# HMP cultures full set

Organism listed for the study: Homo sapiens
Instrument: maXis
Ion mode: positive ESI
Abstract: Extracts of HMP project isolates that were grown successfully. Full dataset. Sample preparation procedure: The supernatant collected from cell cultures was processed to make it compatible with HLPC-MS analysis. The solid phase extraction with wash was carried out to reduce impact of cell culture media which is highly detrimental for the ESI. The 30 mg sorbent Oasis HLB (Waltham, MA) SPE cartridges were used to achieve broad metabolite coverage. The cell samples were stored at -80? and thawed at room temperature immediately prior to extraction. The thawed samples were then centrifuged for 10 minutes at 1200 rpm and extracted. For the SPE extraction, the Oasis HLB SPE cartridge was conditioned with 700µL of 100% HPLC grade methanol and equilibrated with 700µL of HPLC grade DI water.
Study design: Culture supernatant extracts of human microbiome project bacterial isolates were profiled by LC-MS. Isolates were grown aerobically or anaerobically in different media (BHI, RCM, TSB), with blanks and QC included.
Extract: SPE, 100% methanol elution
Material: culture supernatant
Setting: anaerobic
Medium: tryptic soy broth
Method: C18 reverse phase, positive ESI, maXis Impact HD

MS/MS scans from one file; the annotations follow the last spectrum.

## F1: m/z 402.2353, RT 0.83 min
86.0969 49 C5H12N+ / 87.1003 7 / 110.0719 7 C5H8N3+ / 118.0665 5 C8H8N+ / 129.1022 24 C6H13N2O+ / 133.0604 100 C4H9N2O3+ / 143.1207 8 / 146.0605 8 C9H8NO+ / 155.0820 13 C7H11N2O2+ / 157.0981 6 C7H13N2O2+ / 171.1125 45 C8H15N2O2+ / 172.1167 6 / 188.0706 21 C11H10NO2+ / 201.1220 7 / 203.0880 7 / 205.0965 10 C11H13N2O2+ / 215.1056 9 / 225.1615 17 C12H21N2O2+ / 232.1307 56 / 242.1854 12 C12H24N3O2+ / 246.1456 9 C10H20N3O4+ / 270.1814 39 C13H24N3O3+ / 271.1878 11 / 272.1232 5 C11H18N3O5+ / 289.1512 26 C11H21N4O5+ / 385.2075 12 C17H29N4O6+ (loss of NH3) / 400.2377 14 / 402.2364 48 C17H32N5O6+ (precursor)
## F2: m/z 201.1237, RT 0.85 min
84.0452 5 C4H6NO+ / 84.0801 4 C5H10N+ / 86.0972 43 C5H12N+ / 87.1015 3 / 99.0583 6 / 110.0717 7 / 114.0907 5 C6H12NO+ (loss of C3H5NO2) / 116.0741 2 / 126.0891 4 / 127.0861 13 C6H11N2O+ (loss of C3H6O2) / 128.1055 5 / 132.0780 2 / 141.1014 5 C7H13N2O+ (loss of C2H4O2) / 153.1052 2 / 155.0816 67 C7H11N2O2+ (loss of C2H6O) / 155.1183 2 / 156.1032 8 C8H14NO2+ (loss of CH3NO) / 158.9635 2 / 164.1079 3 / 173.1285 40 C8H17N2O2+ (loss of CO) / 174.1325 3 / 177.1134 2 / 183.1116 8 C9H15N2O2+ (loss of H2O) / 201.1243 100 C9H17N2O3+ (precursor)
## F3: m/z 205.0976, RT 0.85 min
118.0658 10 C8H8N+ (loss of C3H5NO2) / 132.0809 5 C9H10N+ (loss of C2H3NO2) / 143.0726 4 / 144.0811 8 C10H10N+ (loss of CH3NO2) / 146.0601 23 C9H8NO+ (loss of C2H5NO) / 147.0641 3 / 155.0813 3 / 156.0848 4 / 159.0918 8 C10H11N2+ (loss of CH2O2) / 170.0592 3 C11H8NO+ (loss of H2O + NH3) / 188.0708 100 C11H10NO2+ (loss of NH3) / 189.0741 11 / 205.0960 6 C11H13N2O2+ (precursor)
## F4: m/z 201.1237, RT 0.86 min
84.0452 5 C4H6NO+ / 84.0818 3 / 86.0969 43 C5H12N+ / 87.1011 7 / 98.0465 3 / 99.0554 8 C4H7N2O+ / 110.0673 6 / 114.0921 4 C6H12NO+ (loss of C3H5NO2) / 127.0488 3 / 127.0878 14 C6H11N2O+ (loss of C3H6O2) / 128.1049 3 / 141.1033 6 C7H13N2O+ (loss of C2H4O2) / 155.0818 86 C7H11N2O2+ (loss of C2H6O) / 155.1169 9 C8H15N2O+ (loss of CH2O2) / 156.1042 8 / 164.1095 6 / 173.1299 34 C8H17N2O2+ (loss of CO) / 174.1263 5 / 179.0762 3 / 183.1126 10 C9H15N2O2+ (loss of H2O) / 201.1233 100 C9H17N2O3+ (precursor)
## F5: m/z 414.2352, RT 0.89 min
86.0958 5 C5H12N+ / 130.0504 7 C5H8NO3+ / 143.1185 7 C7H15N2O+ / 147.0770 16 C5H11N2O3+ / 227.1033 3 / 244.1297 100 C10H18N3O4+ / 245.1316 10
## F6: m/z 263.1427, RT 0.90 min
86.0967 100 C5H12N+ / 87.1003 5 / 150.0587 27 C5H12NO2S+ / 157.1349 11 / 169.1339 4 C9H17N2O+ (loss of C2H6O2S) / 217.1377 4 C10H21N2OS+ (loss of CH2O2) / 244.1664 9 / 263.1425 27 C11H23N2O3S+ (precursor)
## F7: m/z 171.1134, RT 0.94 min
75.0556 1 C2H7N2O+ (loss of C6H8O) / 84.0444 2 C4H6NO+ (loss of C4H9NO) / 86.0958 12 C5H12N+ (loss of C3H3NO2) / 87.0541 2 / 87.1000 2 / 95.0479 1 / 97.0656 4 C6H9O+ (loss of C2H6N2O) / 98.1002 3 / 100.0584 1 / 108.0803 1 C7H10N+ (loss of CH5NO2) / 114.0422 1 / 114.0912 12 C6H12NO+ (loss of C2H3NO) / 114.1078 4 / 115.0482 1 / 115.0948 3 / 115.1257 1 / 122.0706 1 / 125.0770 1 / 125.0996 1 / 126.0918 9 C7H12NO+ (loss of CH3NO) / 132.0014 1 / 142.1054 4 / 143.1188 6 C7H15N2O+ (loss of CO) / 147.1274 1 / 148.0149 1 / 152.1190 1 / 168.0704 1 / 171.1128 100 C8H15N2O2+ (precursor)
## F8: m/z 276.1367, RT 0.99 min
84.0442 20 C4H6NO+ / 84.0818 4 / 86.0965 12 C5H12N+ / 91.0524 4 / 103.0534 5 C8H7+ / 110.0715 19 C5H8N3+ / 116.0710 14 C5H10NO2+ / 120.0811 93 C8H10N+ / 121.0864 8 / 136.0786 4 / 155.0911 5 / 186.0901 7 C12H12NO+ (loss of C2H6N2O2) / 203.1197 3 / 231.1142 53 C13H15N2O2+ (loss of CH3NO) / 232.1165 3 / 259.1080 100 C14H15N2O3+ (loss of NH3) / 260.1125 13 / 266.1238 3 / 276.1370 7 C14H18N3O3+ (precursor)
## F9: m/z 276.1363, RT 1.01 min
84.0455 13 C4H6NO+ / 86.0965 5 C5H12N+ / 103.0522 4 / 110.0709 18 C5H8N3+ / 116.0712 19 C5H10NO2+ / 120.0812 91 C8H10N+ / 121.0849 9 / 155.0934 4 / 186.0895 5 / 231.1134 59 C13H15N2O2+ (loss of CH3NO) / 232.1165 7 / 259.1080 100 C14H15N2O3+ (loss of NH3) / 260.1103 14 / 276.1324 5 C14H18N3O3+ (precursor)
## F10: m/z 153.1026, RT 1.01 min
80.0506 1 / 109.0760 1 / 110.0835 2 / 121.0765 1 C7H9N2+ (loss of CH4O) / 122.0817 7 / 123.0919 35 C7H11N2+ (loss of CH2O) / 124.0929 3 / 134.0281 1 / 135.0914 36 C8H11N2+ (loss of H2O) / 136.0949 2 / 153.1026 100 C8H13N2O+ (precursor)
## F11: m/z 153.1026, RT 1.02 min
82.0658 1 / 107.0576 1 / 110.0825 3 / 122.0843 5 C7H10N2+• / 123.0922 36 C7H11N2+ (loss of CH2O) / 124.0925 2 / 135.0566 1 / 135.0916 31 C8H11N2+ (loss of H2O) / 136.0974 5 / 153.1024 100 C8H13N2O+ (precursor)
## F12: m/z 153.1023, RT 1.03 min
80.0505 1 / 107.0620 2 / 110.0838 1 / 121.0749 2 / 122.0833 10 C7H10N2+• / 123.0916 34 C7H11N2+ (loss of CH2O) / 124.0924 1 / 135.0923 34 C8H11N2+ (loss of H2O) / 136.0983 2 / 153.1026 100 C8H13N2O+ (precursor)
## F13: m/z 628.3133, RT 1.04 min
84.0831 2 / 104.0526 19 C4H10NS+ / 110.0690 1 / 129.1014 4 C6H13N2O+ / 130.0850 3 / 141.1034 3 C7H13N2O+ / 147.1144 5 / 148.1197 1 / 155.0818 3 C7H11N2O2+ / 169.0948 1 / 175.0894 1 C7H15N2OS+ / 175.1102 1 / 181.0829 1 / 183.0758 1 C8H11N2O3+ / 220.1121 1 / 221.1025 1 / 226.1544 3 C11H20N3O2+ / 238.1205 1 / 244.1665 22 C11H22N3O3+ / 245.1655 1 C15H21N2O+ / 259.1098 1 / 314.1174 8 / 315.2016 2 / 353.1570 1 C14H21N6O5+ / 360.6900 3 / 385.1564 1 C16H25N4O5S+ / 626.3657 1 / 628.3123 100 C27H46N7O8S+ (precursor)
## F14: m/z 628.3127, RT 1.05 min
84.0807 1 C5H10N+ / 101.1085 1 C5H13N2+ / 104.0530 5 C4H10NS+ / 106.0484 1 / 129.1029 2 C6H13N2O+ / 130.0862 1 C6H12NO2+ / 130.1037 1 / 147.1142 5 C6H15N2O2+ / 155.0815 1 C7H11N2O2+ / 183.0780 1 C8H11N2O3+ / 226.1550 3 C11H20N3O2+ / 227.1581 1 / 238.1156 1 C6H16N5O5+ / 244.1302 1 / 244.1673 15 / 245.1711 2 / 276.1367 1 / 286.1189 1 / 298.1130 1 / 314.1175 4 / 315.1241 1 / 315.2034 1 C14H27N4O4+ / 360.6884 2 / 361.1922 1 / 385.1539 1 C16H25N4O5S+ / 391.1996 1 / 628.3129 100 C27H46N7O8S+ (precursor)
## F15: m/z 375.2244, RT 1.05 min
84.0436 11 C4H6NO+ / 86.0967 63 C5H12N+ / 106.0499 15 C3H8NO3+ / 110.0706 9 C5H8N3+ / 116.0687 9 / 120.0804 15 C8H10N+ / 129.1026 61 C6H13N2O+ / 130.0525 13 C8H6N2+• / 130.1058 8 / 136.0779 22 / 143.1170 19 C7H15N2O+ / 157.0988 46 / 171.1122 53 C8H15N2O2+ / 187.1153 10 / 205.1190 84 C8H17N2O4+ / 206.1207 8 / 213.1250 10 C10H17N2O3+ / 225.1622 30 / 233.1293 42 C13H17N2O2+ / 242.1853 14 C12H24N3O2+ / 244.1304 14 C10H18N3O4+ / 245.1023 8 C11H17O6+ / 261.1241 28 C14H17N2O3+ / 262.1402 33 C10H20N3O5+ / 270.1834 100 / 279.1292 14 C9H19N4O6+ (loss of C7H12) / 348.0616 16 / 357.2149 10 C16H29N4O5+ (loss of H2O)
## F16: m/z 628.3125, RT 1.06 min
84.0829 4 / 86.0971 1 C5H12N+ / 104.0524 14 C4H10NS+ / 110.0712 1 / 126.0579 1 / 129.1031 6 C6H13N2O+ / 130.0865 2 C6H12NO2+ / 141.1031 2 C7H13N2O+ / 147.1119 8 / 155.0803 1 / 175.0914 1 / 183.0797 1 / 220.1093 1 C11H14N3O2+ / 221.0969 1 / 226.1559 2 C11H20N3O2+ / 227.1439 1 C16H19O+ / 238.1204 2 / 244.1665 24 C11H22N3O3+ / 245.1684 3 / 314.1184 8 / 315.1204 1 / 315.2020 1 C14H27N4O4+ / 316.1279 1 / 360.6886 2 / 361.1902 1 / 385.1458 1 / 626.3372 1 / 628.3121 100 C27H46N7O8S+ (precursor)
## F17: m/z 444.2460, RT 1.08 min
86.0971 5 C5H12N+ / 116.0720 4 / 130.0498 9 C5H8NO3+ / 147.0764 14 C5H11N2O3+ / 173.1291 10 C8H17N2O2+ / 244.1297 100 C10H18N3O4+ / 245.1328 15 / 442.2653 4
## F18: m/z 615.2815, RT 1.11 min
84.0806 5 C5H10N+ / 129.1032 20 C6H13N2O+ / 139.0865 2 C7H11N2O+ / 150.0579 4 C5H12NO2S+ / 181.0969 4 C9H13N2O2+ / 189.1017 2 / 205.0916 3 / 209.0981 2 / 222.1271 4 / 240.1352 6 C11H18N3O3+ / 242.1472 2 / 247.1116 50 / 248.1159 6 / 249.1112 3 / 286.1472 3 C14H24NO3S+ / 333.1574 3 / 341.1855 2 / 351.1686 4 / 358.1470 2 / 360.6923 4 / 369.1781 6 / 370.1798 4 / 376.1570 3 / 466.2257 3 / 467.2232 2 / 597.2842 2 / 613.3687 2 / 615.2814 100 C26H43N6O9S+ (precursor)
## F19: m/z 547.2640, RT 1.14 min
84.0442 4 C4H6NO+ / 110.0726 18 / 112.0851 5 / 115.0862 6 C5H11N2O+ / 120.0808 38 C8H10N+ / 125.0708 12 C6H9N2O+ / 130.0531 6 C8H6N2+• / 132.0777 4 C4H10N3O2+ / 133.0607 5 C4H9N2O3+ / 155.0896 8 / 159.0916 20 C10H11N2+ / 160.0951 7 / 170.0601 8 C11H8NO+ / 181.0967 5 C9H13N2O2+ / 209.0886 8 / 240.1464 5 C10H18N5O2+ / 251.1147 7 / 256.1434 13 / 266.1211 4 / 268.1416 10 C11H18N5O3+ / 284.1393 12 C16H18N3O2+ / 399.1707 14 C21H19N8O+ / 436.2316 8 / 527.2253 4 / 530.2350 10 C24H32N7O7+ (loss of NH3) / 531.2396 4 / 545.2341 29 / 547.2618 100 C24H35N8O7+ (precursor)
## F20: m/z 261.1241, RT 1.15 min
84.0814 9 C5H10N+ / 86.0963 16 C5H12N+ / 91.0542 6 C7H7+ / 107.0494 29 C7H7O+ / 113.0697 4 / 118.0615 6 / 120.0798 6 C8H10N+ / 130.0655 12 C9H8N+ / 132.0807 9 C9H10N+ / 136.0749 39 C8H10NO+ / 144.0808 7 C10H10N+ / 146.0605 14 C9H8NO+ / 147.1126 5 / 154.0737 13 C7H10N2O2+• / 155.0811 21 C7H11N2O2+ / 156.0805 4 / 157.1335 10 / 159.0946 5 / 170.0610 7 C11H8NO+ (loss of C3H9NO2) / 171.1136 5 / 188.0709 36 C11H10NO2+ (loss of C3H7NO) / 197.1268 11 / 205.0976 22 C11H13N2O2+ (loss of C3H4O) / 216.1140 8 / 233.1275 10 C13H17N2O2+ (loss of CO) / 244.1066 6 / 244.1661 8 / 261.1243 100 C14H17N2O3+ (precursor)

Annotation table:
F1 (402.2353): Likely formula C17H31N5O6 ([M+H]+, ion C17H32N5O6+). Likely class: Polypeptides.
Chance of each structure for C17H31N5O6 [M+H]+: 0.07 CCC(C)C(N)C(=O)NCC(=O)NC(C(=O)NC(CC(N)=O)C(=O)O)C(C)C (in silico) | 0.05 CC(C)CC(N)C(=O)NCC(=O)NC(C(=O)NC(CC(N)=O)C(=O)O)C(C)C (in silico) | 0.88 not listed
F2 (201.1237): Likely formula C9H16N2O3 ([M+H]+, ion C9H17N2O3+). Likely class: Carboxylic acids and derivatives.
Chance of each structure for C9H16N2O3 [M+H]+: 0.32 CC(C)CC1N=C(O)C(CO)N=C1O | 0.15 Cyclo-(Ile-Ser), CCC(C)C1NC(=O)C(CO)NC1=O | 0.06 1,3-diethyl-6-(hydroxymethyl)piperazine-2,5-dione, CCC1NC(=O)C(CO)N(CC)C1=O | 0.47 not listed
F3 (205.0976): Putatively Tryptophan (C11H12N2O2, [M+H]+): NC(Cc1c[nH]c2ccccc12)C(=O)O Alternative with the same formula: O=C(O)CNCc1c[nH]c2ccccc12. Class: Organoheterocyclic compounds > Indoles and derivatives.
F4 (201.1237): Likely formula C9H16N2O3 ([M+H]+, ion C9H17N2O3+). Likely class: Carboxylic acids and derivatives.
Chance of each structure for C9H16N2O3 [M+H]+: 0.32 CC(C)CC1N=C(O)C(CO)N=C1O | 0.15 Cyclo-(Ile-Ser), CCC(C)C1NC(=O)C(CO)NC1=O | 0.06 1,3-diethyl-6-(hydroxymethyl)piperazine-2,5-dione, CCC1NC(=O)C(CO)N(CC)C1=O | 0.47 not listed
F5 (414.2352): Likely formula C18H31N5O6 ([M+H]+, ion C18H32N5O6+). Likely class: Polypeptides.
Chance of each structure for C18H31N5O6 [M+H]+: 0.11 CCC(C)C(NC(=O)CN)C(=O)N1CCCC1C(=O)NC(CCC(N)=O)C(=O)O (in silico) | 0.05 CC(C)CC(NC(=O)CN)C(=O)N1CCCC1C(=O)NC(CCC(N)=O)C(=O)O (in silico) | 0.84 not listed
F6 (263.1427): Putatively H-Ile-Met-OH (C11H22N2O3S, [M+H]+): O=C(O)C(CCSC)NC(=O)C(N)C(C)CC Isomers are not excluded. Compound class: Organic acids and derivatives / Carboxylic acids and derivatives.
F7 (171.1134): Likely formula C8H14N2O2 ([M+H]+, ion C8H15N2O2+). Likely class: Carboxylic acids and derivatives.
Chance of each structure for C8H14N2O2 [M+H]+: 0.35 3-(2-methylpropyl)piperazine-2,5-dione, CC(C)CC1NC(=O)CNC1=O | 0.15 CCC(C)C1NC(=O)CNC1=O | 0.50 not listed
F8 (276.1367): Composition C14H18N3O3+; not identified further. Likely class: Carboxylic acids and derivatives.
Chance of each structure for C14H17N3O3 [M+H]+: 0.30 Cyclo(S-Phe-S-Gln), NC(=O)CCC1NC(=O)C(Cc2ccccc2)NC1=O | 0.70 not listed
F9 (276.1363): Composition C14H18N3O3+; not identified further.
Chance of each structure for C14H17N3O3 [M+H]+: 0.30 Cyclo(S-Phe-S-Gln), NC(=O)CCC1NC(=O)C(Cc2ccccc2)NC1=O | 0.70 not listed
F10 (153.1026): Likely formula C8H12N2O ([M+H]+, ion C8H13N2O+).
Chance of each structure for C8H12N2O [M+H]+: 0.30 2-(3,6-dimethylpyrazin-2-yl)ethanol, Cc1cnc(C)c(CCO)n1 | 0.07 2-(5,6-dimethylpyrazin-2-yl)ethanol, Cc1ncc(CCO)nc1C | 0.06 Cc1cnc(CCO)c(C)n1 (in silico) | 0.57 not listed
F11 (153.1026): Likely formula C8H12N2O ([M+H]+, ion C8H13N2O+).
Chance of each structure for C8H12N2O [M+H]+: 0.30 2-(3,6-dimethylpyrazin-2-yl)ethanol, Cc1cnc(C)c(CCO)n1 | 0.07 2-(5,6-dimethylpyrazin-2-yl)ethanol, Cc1ncc(CCO)nc1C | 0.06 Cc1cnc(CCO)c(C)n1 (in silico) | 0.57 not listed
F12 (153.1023): Likely formula C8H12N2O ([M+H]+, ion C8H13N2O+).
Chance of each structure for C8H12N2O [M+H]+: 0.30 2-(3,6-dimethylpyrazin-2-yl)ethanol, Cc1cnc(C)c(CCO)n1 | 0.07 2-(5,6-dimethylpyrazin-2-yl)ethanol, Cc1ncc(CCO)nc1C | 0.06 Cc1cnc(CCO)c(C)n1 (in silico) | 0.57 not listed
F13 (628.3133): Likely formula C27H45N7O8S ([M+H]+, ion C27H46N7O8S+). Likely class: Polypeptides.
Chance of each structure for C27H45N7O8S [M+H]+: 0.20 CSCCC(NC(=O)C(C)NC(=O)C1CCC(=O)N1)C(=O)NC(C)C(=O)N1CCCC1C(=O)NC(CCCCN)C(=O)O (in silico) | 0.80 not listed
F14 (628.3127): Likely formula C27H45N7O8S ([M+H]+, ion C27H46N7O8S+). Likely class: Polypeptides.
Chance of each structure for C27H45N7O8S [M+H]+: 0.20 CSCCC(NC(=O)C(C)NC(=O)C1CCC(=O)N1)C(=O)NC(C)C(=O)N1CCCC1C(=O)NC(CCCCN)C(=O)O (in silico) | 0.80 not listed
F15 (375.2244): Likely formula C16H30N4O6 ([M+H]+, ion C16H31N4O6+).
F16 (628.3125): Likely formula C27H45N7O8S ([M+H]+, ion C27H46N7O8S+). Likely class: Polypeptides.
Chance of each structure for C27H45N7O8S [M+H]+: 0.20 CSCCC(NC(=O)C(C)NC(=O)C1CCC(=O)N1)C(=O)NC(C)C(=O)N1CCCC1C(=O)NC(CCCCN)C(=O)O (in silico) | 0.80 not listed
F17 (444.2460): Likely formula C19H33N5O7 ([M+H]+, ion C19H34N5O7+).
Chance of each structure for C19H33N5O7 [M+H]+: 0.13 CCC(C)C(NC(=O)C(N)CO)C(=O)N1CCCC1C(=O)NC(CCC(N)=O)C(=O)O (in silico) | 0.06 CC(C)CC(NC(=O)C(N)CO)C(=O)N1CCCC1C(=O)NC(CCC(N)=O)C(=O)O (in silico) | 0.81 not listed
F18 (615.2815): Likely formula C26H42N6O9S ([M+H]+, ion C26H43N6O9S+). Likely class: Polypeptides.
Chance of each structure for C26H42N6O9S [M+H]+: 0.23 CSCCC(NC(=O)C1CCCN1C(=O)C(CCC(=O)O)NC(=O)C(CCCCN)NC(=O)C1CCC(=O)N1)C(=O)O (in silico) | 0.77 not listed
F19 (547.2640): Likely formula C24H34N8O7 ([M+H]+, ion C24H35N8O7+).
Chance of each structure for C24H34N8O7 [M+H]+: 0.15 N=C(N)NCCCC(NC(=O)C1CCC(=O)N1)C(=O)NC(Cc1ccccc1)C(=O)NC(CC(N)=O)C(=O)O (in silico) | 0.85 not listed
F20 (261.1241): Composition C14H17N2O3+; not identified further. Likely class: Carboxylic acids and derivatives. May be an in-source fragment.
